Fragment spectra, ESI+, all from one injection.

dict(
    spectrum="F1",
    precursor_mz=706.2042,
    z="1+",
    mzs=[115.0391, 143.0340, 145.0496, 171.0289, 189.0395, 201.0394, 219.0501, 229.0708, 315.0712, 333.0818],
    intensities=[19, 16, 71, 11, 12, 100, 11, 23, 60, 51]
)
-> Assigned ions: 315.0712 C13H15O9+, 201.0394 C8H9O6+, 145.0496 C6H9O4+. The ion is best explained as C25H40NO22+. Retention time: 0.6 min.

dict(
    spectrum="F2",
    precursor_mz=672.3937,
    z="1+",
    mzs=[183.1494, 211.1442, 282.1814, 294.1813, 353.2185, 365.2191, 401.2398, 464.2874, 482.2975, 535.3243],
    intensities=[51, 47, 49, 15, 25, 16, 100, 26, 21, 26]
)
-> C30H54N7O10+; most likely C30H53N7O10 as [M+H]+. No structure assigned. Class: Polypeptides. Retention time: 2.8 min.

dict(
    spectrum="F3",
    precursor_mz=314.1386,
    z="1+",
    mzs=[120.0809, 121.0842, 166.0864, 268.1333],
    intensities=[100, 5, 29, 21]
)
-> C18H20NO4+; most likely C18H19NO4 as [M+H]+. No structure assigned. Class: Carboxylic acids and derivatives. Retention time: 4.9 min.
Chance of each structure for C18H19NO4 [M+H]+: O=C(NC(Cc1ccccc1)C(=O)O)C(O)Cc1ccccc1 (in silico) (0.14); O=C(O)C(Cc1ccccc1)NC1OC(=O)C2C3C=CC(C3)C12 (0.05); not listed (0.81)

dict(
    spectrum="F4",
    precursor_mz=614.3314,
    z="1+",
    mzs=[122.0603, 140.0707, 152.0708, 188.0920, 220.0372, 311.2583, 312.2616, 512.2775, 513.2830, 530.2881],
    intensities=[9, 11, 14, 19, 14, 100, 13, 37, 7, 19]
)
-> Main product ions: 530.2881 C26H45NO8P+, 512.2775 C26H43NO7P+, 311.2583 C19H35O3+. C27H53NO12P+; most likely C27H52NO12P as [M+H]+. No structure assigned. Retention time: 6.7 min.
Chance of each structure for C27H52NO12P [M+H]+: CCCCCCC=CCCCCCCCC(=O)OCC(O)COP(=O)(O)OCCNCC1(O)OCC(O)C(O)C1O (in silico) (0.13); CCCCCCC=CCCCCCCCC(=O)OC(CO)COP(=O)(O)OCCNCC1(O)OCC(O)C(O)C1O (in silico) (0.06); not listed (0.81)

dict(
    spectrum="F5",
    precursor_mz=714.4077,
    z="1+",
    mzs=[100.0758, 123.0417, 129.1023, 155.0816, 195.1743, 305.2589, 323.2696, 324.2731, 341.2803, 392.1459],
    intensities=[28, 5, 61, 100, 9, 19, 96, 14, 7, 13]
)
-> C37H56N5O9+; most likely C37H55N5O9 as [M+H]+. No structure assigned. Class: Carboxylic acids and derivatives. Retention time: 7.7 min.

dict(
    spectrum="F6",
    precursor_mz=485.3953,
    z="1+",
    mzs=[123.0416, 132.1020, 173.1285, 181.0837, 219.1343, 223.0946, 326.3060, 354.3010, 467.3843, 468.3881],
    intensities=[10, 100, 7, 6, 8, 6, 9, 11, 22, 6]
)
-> C27H53N2O5+; most likely C27H52N2O5 as [M+H]+. No structure assigned. Retention time: 8.4 min.

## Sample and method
Organism or sample type: Streptomyces sp.
Acquired on: Q Exactive
Material: culture extract
Extract: methanol
Medium: ISP-2 agar
Time: 14 days
Method: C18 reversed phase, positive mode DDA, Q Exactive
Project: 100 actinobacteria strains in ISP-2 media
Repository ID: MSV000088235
